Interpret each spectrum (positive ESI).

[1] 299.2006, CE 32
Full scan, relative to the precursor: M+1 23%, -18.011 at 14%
(81.070, 5) = C6H9+ / (117.070, 5) = C9H9+ / (129.070, 6) = C10H9+ / (131.086, 7) = C10H11+ / (133.101, 6) = C10H13+ / (143.086, 7) = C11H11+ / (145.101, 7) = C11H13+ / (157.101, 8) = C12H13+ / (171.117, 15) = C13H15+ / (185.132, 8) = C14H17+ /
(239.184, 5) / (263.180, 8) = C20H23+ (2 H2O lost) / (281.190, 16) = C20H25O+ (H2O lost) / (299.201, 100) = precursor
Interpretation: The ion is C20H27O2+. Confidence 1.00. tR 11.2 min.

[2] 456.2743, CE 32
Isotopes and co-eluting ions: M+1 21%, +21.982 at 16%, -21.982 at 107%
(84.081, 3) = C5H10N+ / (91.054, 2) = C7H7+ / (105.070, 2) = C8H9+ / (107.073, 3) = C7H9N+• / (120.081, 8) = C8H10N+ / (145.102, 4) = C11H13+ / (202.086, 8) = C12H12NO2+ / (207.125, 6) = C12H17NO2+• / (310.180, 15) = C20H24NO2+ / (356.185, 29) = C21H26NO4+ /
(394.273, 2) / (412.282, 4) / (438.263, 2) = C27H36NO4+ (H2O lost) / (456.274, 100) = precursor
Interpretation: Best ion formula, uncertain: C27H38NO5+. Confidence 0.65. tR 11.2 min.

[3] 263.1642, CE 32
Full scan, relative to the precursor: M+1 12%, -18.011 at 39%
(71.086, 14) = C5H11+ / (93.070, 11) = C7H9+ / (99.081, 16) = C6H11O+ / (105.070, 9) = C8H9+ / (119.086, 7) = C9H11+ / (121.065, 25) = C8H9O+ / (147.081, 13) = C10H11O+ / (165.091, 6) = C10H13O2+ (C6H10O lost) / (175.147, 6) / (203.143, 8) = C14H19O+ (C2H4O2 lost) /
(217.159, 9) = C15H21O+ (CH2O2 lost) / (235.170, 34) = C15H23O2+ (CO lost) / (245.152, 11) / (263.163, 100) = precursor
Interpretation: The ion is C16H23O3+. Confidence 1.00. tR 11.2 min.

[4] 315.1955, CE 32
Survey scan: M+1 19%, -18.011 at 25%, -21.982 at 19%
(69.070, 6) = C5H9+ / (157.102, 6) = C12H13+ / (181.100, 5) = C14H13+ / (185.096, 12) = C13H13O+ / (199.113, 5) / (201.127, 9) = C14H17O+ / (203.106, 5) = C13H15O2+ / (213.127, 9) = C15H17O+ / (217.123, 7) = C14H17O2+ (C6H10O lost) / (231.138, 12) = C15H19O2+ (C5H8O lost) /
(261.164, 5) = C20H21+ (3 H2O lost) / (279.175, 11) = C20H23O+ (2 H2O lost) / (297.185, 29) = C20H25O2+ (H2O lost) / (315.195, 100) = precursor
Interpretation: The ion is C20H27O3+. Confidence 1.00. tR 11.2 min.

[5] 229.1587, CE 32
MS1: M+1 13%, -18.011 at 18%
(117.070, 6) = C9H9+ / (131.086, 7) = C10H11+ (C6H10O lost) / (145.065, 39) = C10H9O+ (C6H12 lost) / (145.102, 4) = C11H13+ (C5H8O lost) / (155.085, 4) = C12H11+ (C4H10O lost) / (159.081, 22) = C11H11O+ (C5H10 lost) / (169.101, 5) = C13H13+ (C3H8O lost) / (173.096, 16) = C12H13O+ (C4H8 lost) / (185.132, 4) = C14H17+ (C2H4O lost) / (187.112, 6) = C13H15O+ (C3H6 lost) /
(187.149, 4) = C14H19+ (C2H2O lost) / (201.163, 4) = C15H21+ (CO lost) / (211.149, 6) = C16H19+ (H2O lost) / (229.159, 100) = precursor
Interpretation: The ion is C16H21O+. Confidence 0.99. tR 11.2 min.

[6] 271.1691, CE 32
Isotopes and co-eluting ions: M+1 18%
(81.034, 15) = C5H5O+ / (117.070, 10) = C9H9+ / (129.070, 15) = C10H9+ / (141.070, 9) = C11H9+ / (143.086, 13) = C11H11+ / (155.086, 24) = C12H11+ / (169.101, 20) = C13H13+ / (183.080, 9) = C13H11O+ (C5H12O lost) / (187.075, 13) = C12H11O2+ (C6H12 lost) / (201.091, 12) = C13H13O2+ (C5H10 lost) /
(225.165, 17) = C17H21+ (CH2O2 lost) / (243.175, 13) = C17H23O+ (CO lost) / (253.159, 10) = C18H21O+ (H2O lost) / (271.169, 100) = precursor
Interpretation: The ion is C18H23O2+. Confidence 0.99. tR 11.2 min.

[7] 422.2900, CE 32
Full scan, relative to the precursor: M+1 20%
(71.086, 2) = C5H11+ / (86.096, 2) = C5H12N+ / (99.080, 2) = C6H11O+ / (116.034, 3) = C4H6NO3+ / (131.086, 5) = C10H11+ / (133.102, 3) = C10H13+ / (158.045, 2) = C6H8NO4+ / (177.092, 2) = C11H13O2+ / (208.133, 2) = C12H18NO2+ / (262.181, 4) = C16H24NO2+ /
(308.233, 1) / (376.285, 18) = C23H38NO3+ (CH2O2 lost) / (404.268, 1) / (422.290, 100) = precursor
Interpretation: Likely formula C24H39NO5 ([M+H]+, ion C24H40NO5+). Confidence 0.81. tR 11.2 min.

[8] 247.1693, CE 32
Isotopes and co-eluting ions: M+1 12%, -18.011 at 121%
(71.013, 17) = C3H3O2+ / (91.054, 6) = C7H7+ / (105.070, 6) = C8H9+ / (117.070, 16) = C9H9+ / (131.086, 21) = C10H11+ / (145.101, 16) = C11H13+ / (149.060, 5) = C9H9O2+ (C7H14 lost) / (159.117, 5) = C12H15+ (C4H8O2 lost) / (163.076, 7) = C10H11O2+ (C6H12 lost) / (173.096, 6) = C12H13O+ (C4H10O lost) /
(187.148, 28) = C14H19+ (C2H4O2 lost) / (201.164, 13) = C15H21+ (CH2O2 lost) / (229.159, 13) = C16H21O+ (H2O lost) / (247.170, 100) = precursor
Interpretation: The ion is C16H23O2+. Confidence 1.00. tR 11.2 min.

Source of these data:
Organism: Homo sapiens
MS platform: Thermo Q Exactive HF-X Orbitrap
Study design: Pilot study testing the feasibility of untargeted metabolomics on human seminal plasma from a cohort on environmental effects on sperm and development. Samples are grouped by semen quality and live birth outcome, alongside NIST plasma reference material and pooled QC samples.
Clinical group: low semen quality
Birth outcome: Live birth
Material: seminal plasma
Run details: seminal quality: LSQ
Data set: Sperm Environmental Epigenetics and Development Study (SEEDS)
